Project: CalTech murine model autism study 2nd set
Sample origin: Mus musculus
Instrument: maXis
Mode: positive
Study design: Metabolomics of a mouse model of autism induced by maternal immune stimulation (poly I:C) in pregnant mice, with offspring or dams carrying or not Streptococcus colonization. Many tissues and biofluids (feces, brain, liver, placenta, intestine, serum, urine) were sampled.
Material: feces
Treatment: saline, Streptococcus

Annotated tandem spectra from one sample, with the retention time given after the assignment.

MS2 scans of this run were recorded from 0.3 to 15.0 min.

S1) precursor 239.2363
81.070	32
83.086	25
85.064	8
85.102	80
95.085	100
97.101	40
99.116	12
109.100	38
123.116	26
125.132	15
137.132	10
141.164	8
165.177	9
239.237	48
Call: Composition C16H31O+; not identified further. Likely class: Fatty Acyls. Confidence 1.00. tR 601 s.

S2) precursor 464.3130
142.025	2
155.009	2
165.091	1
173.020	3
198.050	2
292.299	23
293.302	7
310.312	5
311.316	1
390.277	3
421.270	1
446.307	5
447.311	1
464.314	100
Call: C23H47NO6P+; most likely C23H46NO6P as [M+H]+. No structure assigned. Likely class: Glycerophospholipids. Confidence 0.95. tR 461 s.
Chance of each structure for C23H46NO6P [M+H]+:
- CCCCCC=CCC=CCCCCCCCCNCCOP(=O)(O)OCC(O)CO (in silico), p=14%
- none of these, p=86%

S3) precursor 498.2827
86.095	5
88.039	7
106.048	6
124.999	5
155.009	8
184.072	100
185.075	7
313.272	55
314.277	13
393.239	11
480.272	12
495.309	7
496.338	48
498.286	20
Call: Lipid LPS 16:0 (C22H44NO9P, [M+H]+); chains and positions are not fixed. Confidence 0.91. tR 428 s.

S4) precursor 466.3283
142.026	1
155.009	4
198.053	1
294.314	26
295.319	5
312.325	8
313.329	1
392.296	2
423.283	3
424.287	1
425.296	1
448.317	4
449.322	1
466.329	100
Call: C23H49NO6P+; most likely C23H48NO6P as [M+H]+. No structure assigned. Confidence 0.97. tR 502 s.
Chance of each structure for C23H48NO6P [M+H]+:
- CCCCCCCCC=CCCCCCCCCNCCOP(=O)(O)OCC(O)CO (in silico), p=9%
- none of these, p=91%

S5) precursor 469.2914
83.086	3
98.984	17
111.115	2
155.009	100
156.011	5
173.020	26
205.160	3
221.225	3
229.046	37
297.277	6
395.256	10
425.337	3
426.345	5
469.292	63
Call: Lipid LPG O-16:1 (C22H45O8P, [M+H]+); chains and positions are not fixed. Confidence 0.93. tR 470 s.

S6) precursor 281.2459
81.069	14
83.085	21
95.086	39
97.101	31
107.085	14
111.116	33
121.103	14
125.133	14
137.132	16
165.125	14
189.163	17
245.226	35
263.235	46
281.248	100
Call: Composition C18H33O2+; not identified further. Confidence 1.00. tR 442 s.

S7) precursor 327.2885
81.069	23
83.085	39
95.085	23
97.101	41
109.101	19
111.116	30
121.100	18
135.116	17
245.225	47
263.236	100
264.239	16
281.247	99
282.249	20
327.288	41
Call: Level 3: related to FA 18:2 ethyl ester, with +H2O (+18.0106 Da). Ion formula C20H39O3+. Likely change: water added: a hydrated form, or a less dehydrated ion of the same compound. The scaffold is a hypothesis. tR 557 s.

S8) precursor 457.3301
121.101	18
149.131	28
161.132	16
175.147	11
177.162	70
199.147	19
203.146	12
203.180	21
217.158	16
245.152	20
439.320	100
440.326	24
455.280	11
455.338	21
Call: Composition C29H45O4+; not identified further. Confidence 1.00. tR 492 s.
Chance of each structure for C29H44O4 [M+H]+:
- CC(C)=CCCC1=C2C(CC3(C)C2CC(O)C2C4(C)CCC(O)C(C)C4CCC23C)OC1=O, p=10%
- CC1C(O)CCC2(C)C1CCC1(C)C2C(=O)C=C2C3CC(C)(C(=O)O)CCC3(C)CCC21C, p=7%
- none of these, p=83%

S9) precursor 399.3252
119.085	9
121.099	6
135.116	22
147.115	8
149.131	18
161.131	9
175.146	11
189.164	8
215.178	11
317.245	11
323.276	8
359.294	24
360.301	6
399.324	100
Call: Composition C27H43O2+; not identified further. Confidence 0.96. tR 467 s.
Chance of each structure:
- 3-hydroxy-5-cholestenoic acid, CC(CCCC(C)C1CCC2C3CC=C4CC(O)CCC4(C)C3CCC12C)C(=O)O as [M+H-H2O]+, p=4%
- COC(C)OC(=O)CCC(C)C1CCC2C3CCC4CC(O)CCC4(C)C3CCC12C as [M+H-2H2O]+, p=4%
- CC(CCC(=O)OCCCO)C1CCC2C3CCC4CC(O)CCC4(C)C3CCC12C as [M+H-2H2O]+ (in silico), p=3%
- none of these, p=89%

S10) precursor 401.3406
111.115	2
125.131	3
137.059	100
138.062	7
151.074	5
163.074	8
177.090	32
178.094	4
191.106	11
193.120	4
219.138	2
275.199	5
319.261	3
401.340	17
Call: Composition C27H45O2+; not identified further. Likely class: Prenol lipids. Confidence 0.99. tR 599 s.
Chance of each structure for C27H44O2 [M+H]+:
- CC(=CCCC1(C)CCc2cc(O)cc(C)c2O1)CCCC(C)CCCC(C)C, p=30%
- none of these, p=70%

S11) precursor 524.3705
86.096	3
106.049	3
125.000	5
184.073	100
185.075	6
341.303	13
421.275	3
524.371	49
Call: Composition C26H55NO7P+; not identified further. Confidence 1.00. tR 480 s.

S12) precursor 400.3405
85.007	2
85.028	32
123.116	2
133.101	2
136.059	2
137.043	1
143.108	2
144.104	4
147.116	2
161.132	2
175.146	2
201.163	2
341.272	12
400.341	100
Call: Composition C23H46NO4+; not identified further. Likely class: Fatty Acyls. Confidence 1.00. tR 461 s.

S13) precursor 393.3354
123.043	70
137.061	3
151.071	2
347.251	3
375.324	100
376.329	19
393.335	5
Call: C25H45O3+; most likely C25H44O3 as [M+H]+. No structure assigned. Confidence 0.94. tR 560 s.

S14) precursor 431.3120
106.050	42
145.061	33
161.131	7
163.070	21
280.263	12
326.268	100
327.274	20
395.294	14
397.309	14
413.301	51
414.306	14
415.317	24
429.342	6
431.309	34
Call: C22H43N2O6+; most likely C22H42N2O6 as [M+H]+. No structure assigned. Likely class: Carboxylic acids and derivatives. Confidence 0.96. tR 434 s.
Chance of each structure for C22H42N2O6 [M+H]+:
- N-3-hydroxy-13-methyl-hexadecanoyl glycyl-serine, CC(C)CCCCCCCCCCCC(O)CC(=O)NCC(=O)NC(CO)C(=O)O, p=46%
- CCCCCCCCCCCCCCC(O)CC(=O)NCC(=O)NC(CO)C(=O)O (in silico), p=4%
- none of these, p=50%

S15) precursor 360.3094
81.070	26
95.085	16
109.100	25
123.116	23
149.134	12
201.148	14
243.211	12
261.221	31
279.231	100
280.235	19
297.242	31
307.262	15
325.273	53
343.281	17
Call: C20H42NO4+; most likely C20H38O4 as [M+NH4]+. No structure assigned. Likely class: Fatty Acyls. Confidence 0.92. tR 455 s.

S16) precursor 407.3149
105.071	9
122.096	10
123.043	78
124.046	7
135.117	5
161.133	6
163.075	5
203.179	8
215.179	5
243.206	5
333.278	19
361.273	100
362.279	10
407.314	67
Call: C25H43O4+; most likely C25H42O4 as [M+H]+. No structure assigned. Confidence 0.93. tR 588 s.

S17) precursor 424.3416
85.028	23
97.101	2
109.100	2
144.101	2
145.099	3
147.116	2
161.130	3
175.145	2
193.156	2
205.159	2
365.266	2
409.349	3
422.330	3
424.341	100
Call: acylcarnitine; CAR 18:2; C25H45NO4; [M+H]+. tR 440 s.

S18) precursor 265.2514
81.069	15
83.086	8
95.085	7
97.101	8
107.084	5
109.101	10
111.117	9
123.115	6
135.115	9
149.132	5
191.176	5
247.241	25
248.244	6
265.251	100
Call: Composition C18H33O+; not identified further. Confidence 1.00. tR 490 s.

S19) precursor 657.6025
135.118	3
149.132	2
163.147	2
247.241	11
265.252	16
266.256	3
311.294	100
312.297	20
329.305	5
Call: Composition C40H81O6+; not identified further. Likely class: Fatty Acyls. Confidence 0.99. tR 605 s.

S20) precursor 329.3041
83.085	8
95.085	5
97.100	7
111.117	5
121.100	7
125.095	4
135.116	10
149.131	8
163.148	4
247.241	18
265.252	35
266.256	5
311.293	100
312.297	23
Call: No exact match. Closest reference: Methyl 12-hydroxyoctadecanoate, CCCCCCC(O)CCCCCCCCCCC(=O)OC ([M+H]+ 315.2894), shifted by +14.0157 (+CH2). Formula C20H40O3, [M+H]+. Likely change: one more CH2 (methylated form or homolog). The formula is firmer than the structure. tR 604 s.

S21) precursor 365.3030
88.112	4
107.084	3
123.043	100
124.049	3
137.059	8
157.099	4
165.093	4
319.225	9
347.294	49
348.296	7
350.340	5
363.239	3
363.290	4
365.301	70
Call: C23H41O3+; most likely C23H40O3 as [M+H]+. No structure assigned. Confidence 0.95. tR 507 s.
Chance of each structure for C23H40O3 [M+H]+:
- 5-[(2R)-2-hydroxyheptadecyl]benzene-1,3-diol, CCCCCCCCCCCCCCCC(O)Cc1cc(O)cc(O)c1, p=4%
- Hansfordiol A, CC(O)CCCCCCCCCCCCCCCc1cc(O)cc(O)c1, p=3%
- Hansfordiol C, CCC(O)CCCCCCCCCCCCCCc1cc(O)cc(O)c1, p=3%
- none of these, p=90%

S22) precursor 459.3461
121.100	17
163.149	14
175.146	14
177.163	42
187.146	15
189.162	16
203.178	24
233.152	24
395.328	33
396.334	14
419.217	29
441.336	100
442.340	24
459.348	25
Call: Composition C29H47O4+; not identified further. Likely class: Prenol lipids. Confidence 1.00. tR 403 s.

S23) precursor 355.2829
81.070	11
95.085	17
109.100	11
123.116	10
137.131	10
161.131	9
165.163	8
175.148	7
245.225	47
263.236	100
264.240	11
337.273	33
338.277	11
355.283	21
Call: C21H38O4, seen as [M+H]+: MG 18:2. tR 521 s.

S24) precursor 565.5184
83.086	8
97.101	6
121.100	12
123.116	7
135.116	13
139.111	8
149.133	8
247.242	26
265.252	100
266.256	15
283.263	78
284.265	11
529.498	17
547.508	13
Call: Composition C36H69O4+; not identified further. Likely class: Fatty Acyls. Confidence 1.00. tR 612 s.

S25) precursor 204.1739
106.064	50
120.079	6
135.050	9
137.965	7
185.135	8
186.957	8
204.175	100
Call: Composition C14H22N+; not identified further. Confidence 0.94. tR 415 s.
